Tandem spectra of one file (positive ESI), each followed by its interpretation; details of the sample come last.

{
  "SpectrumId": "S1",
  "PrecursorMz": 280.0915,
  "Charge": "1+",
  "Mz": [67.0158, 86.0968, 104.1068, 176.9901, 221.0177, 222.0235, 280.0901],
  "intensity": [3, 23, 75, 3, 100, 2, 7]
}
Putatively Glycero-3-phosphocholine (C8H20NO6P, [M+Na]+): C[N+](C)(C)CCOP(=O)([O-])OCC(O)CO No standard was run, so an isomer is possible. Class: Lipids and lipid-like molecules / Glycerophospholipids. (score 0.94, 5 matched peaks). Eluted at 2090 s.
Peak assignments: 86.0968 = C5H12N+; 104.1068 = C5H14NO+ choline; 221.0177 = C5H11NaO6P+ (C3H9N lost); 280.0901 = C8H20NNaO6P+ precursor

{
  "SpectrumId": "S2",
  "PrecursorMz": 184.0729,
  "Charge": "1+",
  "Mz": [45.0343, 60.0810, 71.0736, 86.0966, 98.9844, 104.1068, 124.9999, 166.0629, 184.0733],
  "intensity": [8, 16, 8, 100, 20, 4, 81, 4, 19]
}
The ion is C5H15NO4P+. Eluted at 2121 s.
Peak assignments: 45.0343 = C2H5O+; 60.0810 = C3H10N+; 86.0966 = C5H12N+ (H3PO4 lost); 98.9844 = H4O4P+ (C5H11N lost); 124.9999 = C2H6O4P+ (C3H9N lost); 166.0629 = C5H13NO3P+ (H2O lost); 184.0733 = C5H15NO4P+ precursor

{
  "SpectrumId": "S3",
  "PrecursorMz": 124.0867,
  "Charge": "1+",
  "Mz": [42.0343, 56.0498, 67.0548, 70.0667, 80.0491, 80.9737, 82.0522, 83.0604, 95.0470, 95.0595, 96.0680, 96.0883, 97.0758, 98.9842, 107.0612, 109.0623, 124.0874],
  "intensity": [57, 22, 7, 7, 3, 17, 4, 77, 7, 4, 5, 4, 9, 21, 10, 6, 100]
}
The ion is C6H10N3+. Eluted at 2073 s.
Peak assignments: 42.0343 = C2H4N+ (C4H6N2 lost); 56.0498 = C3H6N+ (C3H4N2 lost); 67.0548 = C5H7+ (CH3N3 lost); 83.0604 = C4H7N2+ (C2H3N lost); 95.0595 = C5H7N2+ (CH3N lost); 97.0758 = C5H9N2+ (HCN lost); 107.0612 = C6H7N2+ (NH3 lost); 124.0874 = C6H10N3+ precursor

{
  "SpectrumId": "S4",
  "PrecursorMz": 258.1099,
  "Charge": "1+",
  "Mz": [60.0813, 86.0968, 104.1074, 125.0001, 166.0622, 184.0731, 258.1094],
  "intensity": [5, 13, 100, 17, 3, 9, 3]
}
[M+H]+ of Glycero-3-phosphocholine (C8H20NO6P); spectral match. C(C[N+](C)(C)C)OP(=O)([O-])OCC(O)CO Stereochemistry is not determined. (Lipids and lipid-like molecules > Glycerophospholipids). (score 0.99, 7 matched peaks). Eluted at 2112 s.
Peak assignments: 60.0813 = C3H10N+; 86.0968 = C5H12N+; 104.1074 = C5H14NO+; 125.0001 = C2H6O4P+; 166.0622 = C5H13NO3P+ (C3H8O3 lost); 184.0731 = C5H15NO4P+ (C3H6O2 lost); 258.1094 = C8H21NO6P+ precursor

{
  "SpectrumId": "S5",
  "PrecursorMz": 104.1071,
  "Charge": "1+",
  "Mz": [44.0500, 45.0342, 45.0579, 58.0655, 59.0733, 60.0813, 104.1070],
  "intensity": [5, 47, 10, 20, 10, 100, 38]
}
[M]+ of Choline (C5H14NO); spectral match. C[N+](C)(C)CCO. Compound class: Organonitrogen compounds. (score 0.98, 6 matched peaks). Eluted at 2118 s.
Peak assignments: 44.0500 = C2H6N+ (C3H8O lost); 45.0342 = C2H5O+ (C3H9N lost); 58.0655 = C3H8N+ dimethyliminium; 60.0813 = C3H10N+ protonated trimethylamine; 104.1070 = C5H14NO+ precursor

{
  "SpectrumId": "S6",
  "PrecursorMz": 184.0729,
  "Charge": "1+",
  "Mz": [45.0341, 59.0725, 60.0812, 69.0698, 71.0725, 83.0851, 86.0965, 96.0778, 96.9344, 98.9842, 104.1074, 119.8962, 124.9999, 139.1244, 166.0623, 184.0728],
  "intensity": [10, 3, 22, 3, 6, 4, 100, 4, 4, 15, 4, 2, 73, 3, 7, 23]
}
The ion is C5H15NO4P+. Eluted at 2055 s.
Peak assignments: 45.0341 = C2H5O+; 60.0812 = C3H10N+; 86.0965 = C5H12N+ (H3PO4 lost); 98.9842 = H4O4P+ (C5H11N lost); 124.9999 = C2H6O4P+ (C3H9N lost); 166.0623 = C5H13NO3P+ (H2O lost); 184.0728 = C5H15NO4P+ precursor

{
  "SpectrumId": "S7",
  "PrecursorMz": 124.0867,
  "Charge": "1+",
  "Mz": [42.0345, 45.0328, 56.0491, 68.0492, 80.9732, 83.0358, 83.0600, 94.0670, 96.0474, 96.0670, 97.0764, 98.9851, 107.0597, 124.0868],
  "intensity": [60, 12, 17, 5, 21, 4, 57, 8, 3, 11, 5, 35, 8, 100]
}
The ion is C6H10N3+. Eluted at 2116 s.
Peak assignments: 42.0345 = C2H4N+ (C4H6N2 lost); 56.0491 = C3H6N+ (C3H4N2 lost); 68.0492 = C4H6N+ (C2H4N2 lost); 83.0600 = C4H7N2+ (C2H3N lost); 97.0764 = C5H9N2+ (HCN lost); 107.0597 = C6H7N2+ (NH3 lost); 124.0868 = C6H10N3+ precursor

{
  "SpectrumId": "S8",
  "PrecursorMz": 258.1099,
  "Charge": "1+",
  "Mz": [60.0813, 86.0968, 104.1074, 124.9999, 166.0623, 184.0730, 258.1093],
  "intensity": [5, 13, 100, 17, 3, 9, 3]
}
Not annotated. Eluted at 2077 s.

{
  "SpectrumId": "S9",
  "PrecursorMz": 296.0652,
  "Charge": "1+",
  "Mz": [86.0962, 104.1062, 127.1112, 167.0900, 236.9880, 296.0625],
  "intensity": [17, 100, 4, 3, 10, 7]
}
Glycero-3-phosphocholine, C[N+](C)(C)CCOP(=O)([O-])OCC(O)CO; C8H20NO6P, [M+K]+. No standard was run. Likely class: Glycerophospholipids. Eluted at 2101 s.
Peak assignments: 86.0962 = C5H12N+; 104.1062 = C5H14NO+ choline; 296.0625 = C8H20KNO6P+ precursor
Candidates for C8H20NO6P [M+K]+, with the chance of each: Glycero-3-phosphocholine, C[N+](C)(C)CCOP(=O)([O-])OCC(O)CO (95%); not listed (5%)

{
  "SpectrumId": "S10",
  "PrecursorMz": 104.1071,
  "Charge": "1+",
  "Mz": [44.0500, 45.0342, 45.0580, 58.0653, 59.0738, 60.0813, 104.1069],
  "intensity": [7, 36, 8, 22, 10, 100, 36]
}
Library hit: Choline; C5H14NO; [M]+; C[N+](C)(C)CCO. Compound class: Organic nitrogen compounds / Organonitrogen compounds. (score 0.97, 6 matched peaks). Eluted at 2087 s.
Peak assignments: 44.0500 = C2H6N+ (C3H8O lost); 45.0342 = C2H5O+ (C3H9N lost); 58.0653 = C3H8N+ dimethyliminium; 60.0813 = C3H10N+ protonated trimethylamine; 104.1069 = C5H14NO+ precursor

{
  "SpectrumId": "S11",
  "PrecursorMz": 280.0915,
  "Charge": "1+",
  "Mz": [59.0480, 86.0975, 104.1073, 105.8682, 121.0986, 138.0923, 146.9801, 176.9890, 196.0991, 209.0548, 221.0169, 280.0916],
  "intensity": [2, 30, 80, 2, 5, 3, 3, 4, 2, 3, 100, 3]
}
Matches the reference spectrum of Glycero-3-phosphocholine. Formula C8H20NO6P, ion [M+Na]+, structure [O-]P(=O)(OCC[N+](C)(C)C)OCC(O)CO. Belongs to Glycerophospholipids. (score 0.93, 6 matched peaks). Eluted at 2056 s.
Peak assignments: 104.1073 = C5H14NO+ choline; 280.0916 = C8H20NNaO6P+ precursor

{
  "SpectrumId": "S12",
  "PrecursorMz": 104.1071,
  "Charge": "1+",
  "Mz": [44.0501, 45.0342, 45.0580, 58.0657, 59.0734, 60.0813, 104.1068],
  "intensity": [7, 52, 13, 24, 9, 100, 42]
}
Choline, C5H14NO, [M]+, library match (level 2). SMILES OCC[N+](C)(C)C. Belongs to Organic nitrogen compounds > Organonitrogen compounds. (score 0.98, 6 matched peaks). Eluted at 2120 s.
Peak assignments: 44.0501 = C2H6N+ (C3H8O lost); 45.0342 = C2H5O+ (C3H9N lost); 58.0657 = C3H8N+ dimethyliminium; 60.0813 = C3H10N+ protonated trimethylamine; 104.1068 = C5H14NO+ precursor

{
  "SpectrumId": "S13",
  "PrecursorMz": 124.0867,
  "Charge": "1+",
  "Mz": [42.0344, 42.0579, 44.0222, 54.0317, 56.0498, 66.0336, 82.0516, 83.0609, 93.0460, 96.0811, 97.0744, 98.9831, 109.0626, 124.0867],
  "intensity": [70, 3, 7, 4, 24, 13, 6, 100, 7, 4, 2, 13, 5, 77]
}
The ion is C6H10N3+. Eluted at 2076 s.
Peak assignments: 42.0344 = C2H4N+ (C4H6N2 lost); 56.0498 = C3H6N+ (C3H4N2 lost); 66.0336 = C4H4N+ (C2H6N2 lost); 83.0609 = C4H7N2+ (C2H3N lost); 124.0867 = C6H10N3+ precursor

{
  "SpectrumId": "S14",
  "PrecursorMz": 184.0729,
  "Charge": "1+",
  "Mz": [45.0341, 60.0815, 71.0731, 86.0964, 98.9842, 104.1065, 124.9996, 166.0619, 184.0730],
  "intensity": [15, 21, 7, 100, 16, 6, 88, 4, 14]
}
The ion is C5H15NO4P+. Eluted at 2088 s.
Peak assignments: 45.0341 = C2H5O+; 60.0815 = C3H10N+; 86.0964 = C5H12N+ (H3PO4 lost); 98.9842 = H4O4P+ (C5H11N lost); 104.1065 = C5H14NO+ (HPO3 lost); 124.9996 = C2H6O4P+ (C3H9N lost); 184.0730 = C5H15NO4P+ precursor

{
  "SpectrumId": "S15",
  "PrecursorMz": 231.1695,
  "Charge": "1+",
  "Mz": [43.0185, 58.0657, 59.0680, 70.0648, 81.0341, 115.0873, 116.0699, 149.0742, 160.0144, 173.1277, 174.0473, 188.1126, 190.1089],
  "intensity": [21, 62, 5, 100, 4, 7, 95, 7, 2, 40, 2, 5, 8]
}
The ion is C11H23N2O3+. Eluted at 2074 s.
Peak assignments: 43.0185 = C2H3O+; 58.0657 = C3H8N+; 70.0648 = C4H8N+; 81.0341 = C5H5O+; 115.0873 = C5H11N2O+; 116.0699 = C5H10NO2+; 173.1277 = C8H17N2O2+ (C3H6O lost)

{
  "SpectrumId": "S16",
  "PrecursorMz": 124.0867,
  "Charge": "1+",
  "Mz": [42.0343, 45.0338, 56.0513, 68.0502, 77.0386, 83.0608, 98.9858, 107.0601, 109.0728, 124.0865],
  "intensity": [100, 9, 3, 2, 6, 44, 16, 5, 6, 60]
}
The ion is C6H10N3+. Eluted at 2108 s.
Peak assignments: 42.0343 = C2H4N+ (C4H6N2 lost); 83.0608 = C4H7N2+ (C2H3N lost); 107.0601 = C6H7N2+ (NH3 lost); 124.0865 = C6H10N3+ precursor

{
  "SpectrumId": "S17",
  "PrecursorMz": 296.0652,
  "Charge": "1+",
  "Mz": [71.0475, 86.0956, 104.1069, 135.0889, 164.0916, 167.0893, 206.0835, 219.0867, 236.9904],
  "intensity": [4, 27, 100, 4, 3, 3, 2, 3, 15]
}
Glycero-3-phosphocholine, C[N+](C)(C)CCOP(=O)([O-])OCC(O)CO; C8H20NO6P, [M+K]+. No standard was run. Likely class: Glycerophospholipids. Eluted at 2062 s.
Peak assignments: 86.0956 = C5H12N+; 104.1069 = C5H14NO+ choline
Candidates for C8H20NO6P [M+K]+, with the chance of each: Glycero-3-phosphocholine, C[N+](C)(C)CCOP(=O)([O-])OCC(O)CO (94%); not listed (6%)

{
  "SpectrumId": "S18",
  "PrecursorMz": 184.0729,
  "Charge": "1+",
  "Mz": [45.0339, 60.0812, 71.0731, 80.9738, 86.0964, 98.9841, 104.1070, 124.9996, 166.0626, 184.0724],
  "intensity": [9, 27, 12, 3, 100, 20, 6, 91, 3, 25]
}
The ion is C5H15NO4P+. Eluted at 2089 s.
Peak assignments: 45.0339 = C2H5O+; 60.0812 = C3H10N+; 86.0964 = C5H12N+ (H3PO4 lost); 98.9841 = H4O4P+ (C5H11N lost); 104.1070 = C5H14NO+ (HPO3 lost); 124.9996 = C2H6O4P+ (C3H9N lost); 184.0724 = C5H15NO4P+ precursor

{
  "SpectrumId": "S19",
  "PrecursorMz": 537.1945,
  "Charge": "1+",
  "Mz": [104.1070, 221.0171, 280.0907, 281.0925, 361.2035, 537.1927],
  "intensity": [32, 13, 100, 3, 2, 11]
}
The ion is C16H40N2NaO12P2+. Likely class: Glycerophospholipids. Eluted at 2071 s.
Peak assignments: 104.1070 = C5H14NO+; 280.0907 = C8H20NNaO6P+; 537.1927 = C16H40N2NaO12P2+ precursor

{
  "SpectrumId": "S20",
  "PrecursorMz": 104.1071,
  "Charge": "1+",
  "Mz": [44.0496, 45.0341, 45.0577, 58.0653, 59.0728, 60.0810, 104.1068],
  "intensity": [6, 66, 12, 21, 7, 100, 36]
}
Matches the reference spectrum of Choline. Formula C5H14NO, ion [M]+, structure C[N+](C)(C)CCO. Stereochemistry is not determined. (Organic nitrogen compounds / Organonitrogen compounds). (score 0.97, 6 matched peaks). Eluted at 2085 s.
Peak assignments: 44.0496 = C2H6N+ (C3H8O lost); 45.0341 = C2H5O+ (C3H9N lost); 58.0653 = C3H8N+ dimethyliminium; 60.0810 = C3H10N+ protonated trimethylamine; 104.1068 = C5H14NO+ precursor

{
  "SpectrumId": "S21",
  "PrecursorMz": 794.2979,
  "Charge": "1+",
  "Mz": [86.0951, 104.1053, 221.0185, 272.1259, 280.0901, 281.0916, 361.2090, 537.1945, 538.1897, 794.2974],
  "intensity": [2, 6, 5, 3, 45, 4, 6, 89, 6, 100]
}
Unassigned. Eluted at 2120 s.

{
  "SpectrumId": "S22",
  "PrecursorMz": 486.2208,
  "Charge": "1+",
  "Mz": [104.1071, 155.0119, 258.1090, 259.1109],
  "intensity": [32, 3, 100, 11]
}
No annotation. Eluted at 2103 s.

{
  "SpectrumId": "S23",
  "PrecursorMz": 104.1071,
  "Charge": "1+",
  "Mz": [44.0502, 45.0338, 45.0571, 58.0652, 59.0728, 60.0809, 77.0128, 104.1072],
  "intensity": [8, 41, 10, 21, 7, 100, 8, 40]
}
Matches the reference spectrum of Choline. Formula C5H14NO, ion [M]+, structure C[N+](C)(C)CCO. Class: Organic nitrogen compounds / Organonitrogen compounds. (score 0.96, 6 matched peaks). Eluted at 2054 s.
Peak assignments: 44.0502 = C2H6N+ (C3H8O lost); 45.0338 = C2H5O+ (C3H9N lost); 58.0652 = C3H8N+ dimethyliminium; 60.0809 = C3H10N+ protonated trimethylamine; 104.1072 = C5H14NO+ precursor

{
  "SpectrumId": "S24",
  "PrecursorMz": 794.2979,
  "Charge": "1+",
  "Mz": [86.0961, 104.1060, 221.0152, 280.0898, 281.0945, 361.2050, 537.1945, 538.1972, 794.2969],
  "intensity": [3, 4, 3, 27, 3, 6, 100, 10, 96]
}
Unassigned. Eluted at 2122 s.

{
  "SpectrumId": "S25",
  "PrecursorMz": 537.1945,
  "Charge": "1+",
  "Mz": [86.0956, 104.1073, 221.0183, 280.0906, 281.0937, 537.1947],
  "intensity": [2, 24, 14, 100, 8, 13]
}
The ion is C16H40N2NaO12P2+. Likely class: Glycerophospholipids. Eluted at 2102 s.
Peak assignments: 104.1073 = C5H14NO+; 280.0906 = C8H20NNaO6P+; 537.1947 = C16H40N2NaO12P2+ precursor

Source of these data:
Organism: Homo sapiens
MS platform: 6545 Q-TOF LC/MS
This injection: dose: 12 uL injection
Data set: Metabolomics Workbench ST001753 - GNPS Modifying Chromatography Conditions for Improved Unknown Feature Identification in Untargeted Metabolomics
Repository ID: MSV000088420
